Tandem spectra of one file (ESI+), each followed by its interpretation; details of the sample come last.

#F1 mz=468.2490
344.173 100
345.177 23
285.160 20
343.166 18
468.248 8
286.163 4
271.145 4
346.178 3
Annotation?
Ion formula C26H34N3O5+; adduct and structure open. May be an in-source fragment. Observed at 237 s.
Peak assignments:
285.160 = C17H21N2O2+
343.166 = C19H23N2O4+
344.173 = C19H24N2O4+•
468.248 = C26H34N3O5+ precursor

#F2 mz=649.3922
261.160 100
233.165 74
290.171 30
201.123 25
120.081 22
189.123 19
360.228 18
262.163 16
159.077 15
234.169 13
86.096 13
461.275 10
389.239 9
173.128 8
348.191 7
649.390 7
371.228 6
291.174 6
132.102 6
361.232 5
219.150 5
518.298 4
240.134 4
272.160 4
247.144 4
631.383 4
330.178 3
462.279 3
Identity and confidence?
Ion C32H53N6O8+, likely [M+H]+ of C32H52N6O8; structure open. Observed at 238 s.
Peak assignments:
86.096 = C5H12N+
120.081 = C8H10N+
132.102 = C6H14NO2+
159.077 = C6H11N2O3+
173.128 = C8H17N2O2+
189.123 = C8H17N2O3+
201.123 = C9H17N2O3+
219.150 = C13H19N2O+
233.165 = C14H21N2O+
240.134 = C11H18N3O3+
261.160 = C15H21N2O2+
290.171 = C12H24N3O5+
348.191 = C18H26N3O4+
360.228 = C20H30N3O3+
389.239 = C17H33N4O6+
461.275 = C24H37N4O5+
518.298 = C26H40N5O6+
649.390 = C32H53N6O8+ precursor

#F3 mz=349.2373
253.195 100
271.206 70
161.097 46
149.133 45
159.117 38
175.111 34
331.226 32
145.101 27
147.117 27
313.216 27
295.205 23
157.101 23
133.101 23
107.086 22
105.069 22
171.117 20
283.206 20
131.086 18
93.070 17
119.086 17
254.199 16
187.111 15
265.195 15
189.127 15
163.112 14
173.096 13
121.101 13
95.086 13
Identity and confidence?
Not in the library, but it fragments like ALFADOLONE (aDOLONE) ACETATE, BP STANDARD (CC(=O)OCC(=O)C1CCC2C3CCC4CC(O)CCC4(C)C3C(=O)CC12C) offset by -42.0106 = -C2H2O. So [M+H]+ of C21H32O4. The scaffold is a hypothesis. Observed at 235 s.
Peak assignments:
93.070 = C7H9+
105.069 = C8H9+
107.086 = C8H11+
119.086 = C9H11+
121.101 = C9H13+
131.086 = C10H11+
133.101 = C10H13+
145.101 = C11H13+
147.117 = C11H15+
149.133 = C11H17+
157.101 = C12H13+
159.117 = C12H15+
161.097 = C11H13O+
163.112 = C11H15O+
171.117 = C13H15+
173.096 = C12H13O+
175.111 = C12H15O+
187.111 = C13H15O+
253.195 = C19H25+
271.206 = C19H27O+
295.205 = C21H27O+
313.216 = C21H29O2+
331.226 = C21H31O3+

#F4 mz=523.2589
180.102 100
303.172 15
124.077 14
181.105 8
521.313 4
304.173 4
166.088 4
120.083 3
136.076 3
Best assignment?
No annotation. Observed at 244 s.

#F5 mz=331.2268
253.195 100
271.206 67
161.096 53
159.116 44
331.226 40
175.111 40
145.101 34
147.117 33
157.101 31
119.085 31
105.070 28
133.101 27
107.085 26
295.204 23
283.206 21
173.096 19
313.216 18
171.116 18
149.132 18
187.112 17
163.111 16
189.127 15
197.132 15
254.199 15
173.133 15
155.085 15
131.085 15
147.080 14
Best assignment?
Ion formula C21H31O3+; adduct and structure open. Observed at 234 s.
Peak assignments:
105.070 = C8H9+
107.085 = C8H11+
119.085 = C9H11+
131.085 = C10H11+
133.101 = C10H13+
145.101 = C11H13+
147.080 = C10H11O+
147.117 = C11H15+
149.132 = C11H17+
155.085 = C12H11+
157.101 = C12H13+
159.116 = C12H15+
161.096 = C11H13O+
171.116 = C13H15+
173.096 = C12H13O+
173.133 = C13H17+
175.111 = C12H15O+
187.112 = C13H15O+
189.127 = C13H17O+
197.132 = C15H17+
253.195 = C19H25+
271.206 = C19H27O+
283.206 = C20H27O+
313.216 = C21H29O2+
331.226 = C21H31O3+ precursor

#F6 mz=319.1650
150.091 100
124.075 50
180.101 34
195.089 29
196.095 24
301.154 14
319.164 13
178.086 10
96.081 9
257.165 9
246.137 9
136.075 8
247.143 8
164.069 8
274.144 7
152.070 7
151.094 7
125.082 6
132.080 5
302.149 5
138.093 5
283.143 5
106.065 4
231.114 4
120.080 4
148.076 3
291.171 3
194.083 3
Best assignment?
Best ion formula, uncertain: C17H23N2O4+. Observed at 218 s.
Peak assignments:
96.081 = C6H10N+
106.065 = C7H8N+
124.075 = C7H10NO+
132.080 = C9H10N+
150.091 = C9H12NO+
152.070 = C8H10NO2+
178.086 = C10H12NO2+
180.101 = C10H14NO2+
195.089 = C10H13NO3+•
257.165 = C16H21N2O+
274.144 = C16H20NO3+
283.143 = C17H19N2O2+
301.154 = C17H21N2O3+
319.164 = C17H23N2O4+ precursor

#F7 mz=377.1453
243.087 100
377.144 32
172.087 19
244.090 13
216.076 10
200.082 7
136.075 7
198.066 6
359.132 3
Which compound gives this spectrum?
Formula C17H20N4O6, ion [M+H]+. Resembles Riboflavin (Cc1cc2nc3c(=O)[nH]c(=O)nc-3n(CC(O)C(O)C(O)CO)c2cc1C) but not peak for peak; possibly an isomer. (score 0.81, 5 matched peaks). Observed at 184 s.
Peak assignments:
172.087 = C10H10N3+
198.066 = C11H8N3O+
200.082 = C11H10N3O+
243.087 = C12H11N4O2+
377.144 = C17H21N4O6+ precursor

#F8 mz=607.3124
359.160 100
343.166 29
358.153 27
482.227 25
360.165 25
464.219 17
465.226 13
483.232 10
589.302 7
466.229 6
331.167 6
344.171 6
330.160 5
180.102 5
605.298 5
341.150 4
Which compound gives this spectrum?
Ion C33H43N4O7+, likely [M+H]+ of C33H42N4O7; structure open. Observed at 241 s.
Peak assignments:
180.102 = C10H14NO2+
330.160 = C21H20N3O+
343.166 = C19H23N2O4+
358.153 = C19H22N2O5+•
359.160 = C19H23N2O5+
465.226 = C26H31N3O5+•
482.227 = C26H32N3O6+
589.302 = C33H41N4O6+

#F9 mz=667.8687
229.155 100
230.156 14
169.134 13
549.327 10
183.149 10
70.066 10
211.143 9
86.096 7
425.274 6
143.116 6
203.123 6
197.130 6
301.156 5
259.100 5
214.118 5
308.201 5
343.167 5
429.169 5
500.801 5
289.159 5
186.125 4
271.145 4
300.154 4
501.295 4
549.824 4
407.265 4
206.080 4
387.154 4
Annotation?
Unassigned. Observed at 257 s.

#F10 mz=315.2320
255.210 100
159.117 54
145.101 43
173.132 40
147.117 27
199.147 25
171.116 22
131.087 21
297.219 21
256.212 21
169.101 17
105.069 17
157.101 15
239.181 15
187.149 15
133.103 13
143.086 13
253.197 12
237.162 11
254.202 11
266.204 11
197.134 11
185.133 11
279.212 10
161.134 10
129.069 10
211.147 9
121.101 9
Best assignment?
Ion formula C21H31O2+; adduct and structure open. Observed at 226 s.
Chance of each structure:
30% 17alpha-hydroxypregnenolone, CC(=O)C1(O)CCC2C3CC=C4CC(O)CCC4(C)C3CCC21C as [M+H-H2O]+
10% 5beta-pregn-11-ene-3,20-dione, CC(=O)C1CCC2C3CCC4CC(=O)CCC4(C)C3C=CC12C as [M+H]+
60% none of these
Peak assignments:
105.069 = C8H9+
121.101 = C9H13+
129.069 = C10H9+
143.086 = C11H11+
145.101 = C11H13+
147.117 = C11H15+
157.101 = C12H13+
159.117 = C12H15+
169.101 = C13H13+
171.116 = C13H15+
173.132 = C13H17+
185.133 = C14H17+
187.149 = C14H19+
211.147 = C16H19+
254.202 = C19H26+•
255.210 = C19H27+
279.212 = C21H27+

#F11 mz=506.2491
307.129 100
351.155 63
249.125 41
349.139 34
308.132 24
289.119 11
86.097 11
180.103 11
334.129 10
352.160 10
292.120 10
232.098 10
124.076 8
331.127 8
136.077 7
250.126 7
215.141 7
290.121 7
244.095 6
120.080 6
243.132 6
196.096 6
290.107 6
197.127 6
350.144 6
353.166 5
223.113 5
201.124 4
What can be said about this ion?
Not annotated. Observed at 207 s.

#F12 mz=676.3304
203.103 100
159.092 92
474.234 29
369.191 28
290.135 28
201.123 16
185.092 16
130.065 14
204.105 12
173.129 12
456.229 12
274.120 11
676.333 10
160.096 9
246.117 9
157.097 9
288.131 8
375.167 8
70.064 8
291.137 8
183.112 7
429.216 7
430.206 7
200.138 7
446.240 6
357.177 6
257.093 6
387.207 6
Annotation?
Ion C31H46N7O10+, likely [M+H]+ of C31H45N7O10; structure open. Observed at 189 s.
Chance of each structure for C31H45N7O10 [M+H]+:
19% CC(C)C(N)C(=O)NC(C(=O)NC(Cc1c[nH]c2ccccc12)C(=O)NC(CO)C(=O)N1CCCC1C(=O)NC(CO)C(=O)O)C(C)O (in silico)
81% none of these
Peak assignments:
70.064 = C4H8N+
130.065 = C9H8N+
157.097 = C7H13N2O2+
159.092 = C10H11N2+
173.129 = C8H17N2O2+
183.112 = C9H15N2O2+
185.092 = C8H13N2O3+
201.123 = C9H17N2O3+
203.103 = C8H15N2O4+
274.120 = C16H18O4+•
288.131 = C10H18N5O5+
290.135 = C11H20N3O6+
357.177 = C15H25N4O6+
375.167 = C18H23N4O5+
387.207 = C25H27N2O2+
676.333 = C31H46N7O10+ precursor

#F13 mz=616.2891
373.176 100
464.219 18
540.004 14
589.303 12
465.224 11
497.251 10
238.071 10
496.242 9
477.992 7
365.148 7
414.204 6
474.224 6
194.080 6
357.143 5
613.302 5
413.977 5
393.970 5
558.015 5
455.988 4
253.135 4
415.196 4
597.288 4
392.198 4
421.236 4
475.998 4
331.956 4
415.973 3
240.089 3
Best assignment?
Unknown. Observed at 251 s.

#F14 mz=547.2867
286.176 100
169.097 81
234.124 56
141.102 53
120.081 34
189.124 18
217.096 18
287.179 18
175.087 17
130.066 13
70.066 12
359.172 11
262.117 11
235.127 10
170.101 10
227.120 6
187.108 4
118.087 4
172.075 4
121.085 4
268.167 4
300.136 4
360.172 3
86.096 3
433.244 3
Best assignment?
Ion C26H39N6O7+, likely [M+H]+ of C26H38N6O7; structure open. Observed at 205 s.
Chance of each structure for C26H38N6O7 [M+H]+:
23% CC(NC(=O)C1CCCN1C(=O)C(Cc1ccccc1)NC(=O)C(N)CC(N)=O)C(=O)NC(C(=O)O)C(C)C (in silico)
77% none of these
Peak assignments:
70.066 = C4H8N+
118.087 = C5H12NO2+
120.081 = C8H10N+
130.066 = C9H8N+
141.102 = C7H13N2O+
169.097 = C8H13N2O2+
175.087 = C10H11N2O+
187.108 = C8H15N2O3+
189.124 = C8H17N2O3+
217.096 = C10H11N5O+•
234.124 = C12H16N3O2+
262.117 = C11H14N6O2+•
286.176 = C13H24N3O4+
359.172 = C18H23N4O4+

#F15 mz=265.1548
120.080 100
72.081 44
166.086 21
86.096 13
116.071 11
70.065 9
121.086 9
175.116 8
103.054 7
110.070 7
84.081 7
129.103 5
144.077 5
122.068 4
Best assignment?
Ion C14H21N2O3+, likely [M+H]+ of C14H20N2O3; structure open. Observed at 161 s.
Peak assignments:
70.065 = C4H8N+
72.081 = C4H10N+
84.081 = C5H10N+
86.096 = C5H12N+
103.054 = C8H7+
116.071 = C5H10NO2+
120.080 = C8H10N+
129.103 = C6H13N2O+
166.086 = C9H12NO2+

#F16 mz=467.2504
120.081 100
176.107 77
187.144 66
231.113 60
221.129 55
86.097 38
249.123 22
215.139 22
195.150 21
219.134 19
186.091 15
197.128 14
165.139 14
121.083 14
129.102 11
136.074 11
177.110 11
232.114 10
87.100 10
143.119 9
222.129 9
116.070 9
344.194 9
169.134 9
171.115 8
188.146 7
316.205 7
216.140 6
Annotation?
Ion C22H35N4O7+, likely [M+H]+ of C22H34N4O7; structure open. Observed at 191 s.
Chance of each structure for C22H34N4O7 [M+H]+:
16% CC(C)CC(NC(=O)C(NC(=O)C(N)Cc1ccccc1)C(C)O)C(=O)NC(CO)C(=O)O (in silico)
7% CCC(C)C(NC(=O)C(NC(=O)C(N)Cc1ccccc1)C(C)O)C(=O)NC(CO)C(=O)O (in silico)
77% none of these
Peak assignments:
86.097 = C5H12N+
120.081 = C8H10N+
129.102 = C6H13N2O+
143.119 = C7H15N2O+
165.139 = C10H17N2+
169.134 = C9H17N2O+
176.107 = C11H14NO+
186.091 = C12H12NO+
187.144 = C9H19N2O2+
195.150 = C11H19N2O+
197.128 = C10H17N2O2+
215.139 = C10H19N2O3+
219.134 = C9H19N2O4+
221.129 = C12H17N2O2+
231.113 = C13H15N2O2+
249.123 = C13H17N2O3+

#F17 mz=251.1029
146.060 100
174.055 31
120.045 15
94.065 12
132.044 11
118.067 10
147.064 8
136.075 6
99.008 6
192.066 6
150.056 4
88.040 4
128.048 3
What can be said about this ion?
[M+H]+ of C12H14N2O4; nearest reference CC(=O)NC(CC(=O)c1ccccc1N)C(=O)O, or a close isomer. Observed at 186 s.
Peak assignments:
88.040 = C3H6NO2+
94.065 = C6H8N+
99.008 = C4H3O3+
120.045 = C7H6NO+
132.044 = C8H6NO+
146.060 = C9H8NO+
150.056 = C8H8NO2+
174.055 = C10H8NO2+
192.066 = C10H10NO3+

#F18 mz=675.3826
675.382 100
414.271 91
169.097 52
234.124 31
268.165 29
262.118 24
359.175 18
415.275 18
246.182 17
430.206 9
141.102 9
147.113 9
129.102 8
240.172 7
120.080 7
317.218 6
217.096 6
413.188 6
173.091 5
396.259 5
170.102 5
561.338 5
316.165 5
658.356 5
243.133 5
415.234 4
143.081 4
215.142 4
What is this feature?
Ion C32H51N8O8+, likely [M+H]+ of C32H50N8O8; structure open. Observed at 179 s.
Chance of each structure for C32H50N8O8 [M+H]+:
22% CC(NC(=O)C1CCCN1C(=O)C(Cc1ccccc1)NC(=O)C(N)CC(N)=O)C(=O)NC(C(=O)NC(CCCCN)C(=O)O)C(C)C (in silico)
78% none of these
Peak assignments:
120.080 = C8H10N+
129.102 = C6H13N2O+
141.102 = C7H13N2O+
143.081 = C6H11N2O2+
147.113 = C6H15N2O2+
169.097 = C8H13N2O2+
215.142 = C15H19O+
217.096 = C12H13N2O2+
234.124 = C12H16N3O2+
246.182 = C11H24N3O3+
262.118 = C13H16N3O3+
268.165 = C13H22N3O3+
316.165 = C17H22N3O3+
317.218 = C14H29N4O4+
359.175 = C23H23N2O2+
396.259 = C18H38NO8+
414.271 = C19H36N5O5+
561.338 = C28H45N6O6+
658.356 = C32H48N7O8+
675.382 = C32H51N8O8+ precursor

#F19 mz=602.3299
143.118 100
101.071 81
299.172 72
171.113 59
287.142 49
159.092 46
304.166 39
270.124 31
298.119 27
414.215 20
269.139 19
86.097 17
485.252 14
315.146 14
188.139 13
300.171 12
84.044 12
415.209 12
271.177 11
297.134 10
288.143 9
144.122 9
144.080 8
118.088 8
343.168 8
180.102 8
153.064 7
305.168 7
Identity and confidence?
Ion C29H44N7O7+, likely [M+H]+ of C29H43N7O7; structure open. Observed at 228 s.
Chance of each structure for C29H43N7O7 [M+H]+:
7% CC(C)CC(NC(=O)CN)C(=O)NC(CCC(N)=O)C(=O)NC(Cc1c[nH]c2ccccc12)C(=O)NC(C(=O)O)C(C)C (in silico)
5% CCC(C)C(NC(=O)CN)C(=O)NC(CCC(N)=O)C(=O)NC(Cc1c[nH]c2ccccc12)C(=O)NC(C(=O)O)C(C)C (in silico)
88% none of these
Peak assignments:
84.044 = C4H6NO+
86.097 = C5H12N+
101.071 = C4H9N2O+
143.118 = C7H15N2O+
144.080 = C10H10N+
159.092 = C10H11N2+
171.113 = C8H15N2O2+
180.102 = C10H14NO2+
188.139 = C8H18N3O2+
270.124 = C15H16N3O2+
271.177 = C12H23N4O3+
287.142 = C19H17N3+•
297.134 = C16H17N4O2+
298.119 = C16H16N3O3+
299.172 = C13H23N4O4+
300.171 = C17H22N3O2+
304.166 = C16H22N3O3+
315.146 = C18H21NO4+•
415.209 = C20H27N6O4+
485.252 = C24H33N6O5+

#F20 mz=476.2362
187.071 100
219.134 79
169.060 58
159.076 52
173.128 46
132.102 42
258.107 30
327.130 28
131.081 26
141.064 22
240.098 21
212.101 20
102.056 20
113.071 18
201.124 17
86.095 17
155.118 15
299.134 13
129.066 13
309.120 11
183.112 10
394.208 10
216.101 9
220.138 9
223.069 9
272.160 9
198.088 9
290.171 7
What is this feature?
Ion C19H34N5O9+, likely [M+H]+ of C19H33N5O9; structure open. Observed at 148 s.
Peak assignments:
113.071 = C5H9N2O+
129.066 = C5H9N2O2+
131.081 = C5H11N2O2+
132.102 = C6H14NO2+
155.118 = C8H15N2O+
159.076 = C6H11N2O3+
169.060 = C7H9N2O3+
173.128 = C8H17N2O2+
183.112 = C9H15N2O2+
187.071 = C7H11N2O4+
198.088 = C8H12N3O3+
201.124 = C9H17N2O3+
216.101 = C13H14NO2+
219.134 = C9H19N2O4+
240.098 = C10H14N3O4+
290.171 = C12H24N3O5+
309.120 = C15H19NO6+•
327.130 = C13H19N4O6+

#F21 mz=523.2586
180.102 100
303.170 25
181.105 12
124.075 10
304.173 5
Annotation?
No annotation. Observed at 242 s.

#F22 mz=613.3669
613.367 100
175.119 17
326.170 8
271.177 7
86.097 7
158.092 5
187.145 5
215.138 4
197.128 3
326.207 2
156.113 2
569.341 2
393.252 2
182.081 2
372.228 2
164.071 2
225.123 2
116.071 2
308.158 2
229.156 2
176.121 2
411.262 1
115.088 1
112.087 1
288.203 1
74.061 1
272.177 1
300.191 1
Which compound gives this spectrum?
Ion C27H49N8O8+, likely [M+H]+ of C27H48N8O8; structure open. Observed at 202 s.
Peak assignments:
74.061 = C3H8NO+
86.097 = C5H12N+
112.087 = C5H10N3+
116.071 = C5H10NO2+
156.113 = C7H14N3O+
158.092 = C6H12N3O2+
164.071 = C9H10NO2+
175.119 = C6H15N4O2+
182.081 = C9H12NO3+
187.145 = C9H19N2O2+
197.128 = C10H17N2O2+
215.138 = C10H19N2O3+
225.123 = C11H17N2O3+
271.177 = C12H23N4O3+
272.177 = C16H22N3O+
288.203 = C12H26N5O3+
300.191 = C14H26N3O4+
372.228 = C21H30N3O3+
393.252 = C22H35NO5+•
569.341 = C25H45N8O7+
613.367 = C27H49N8O8+ precursor

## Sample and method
Sample origin: Acinonyx jubatus
Acquired on: maXis
Study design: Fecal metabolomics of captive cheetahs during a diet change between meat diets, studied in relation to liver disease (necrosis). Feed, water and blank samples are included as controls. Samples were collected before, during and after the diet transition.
Health: healthy
Method: C18 positive ESI maXis
Treatment: diet change to new meat diet
Material: feces
Study: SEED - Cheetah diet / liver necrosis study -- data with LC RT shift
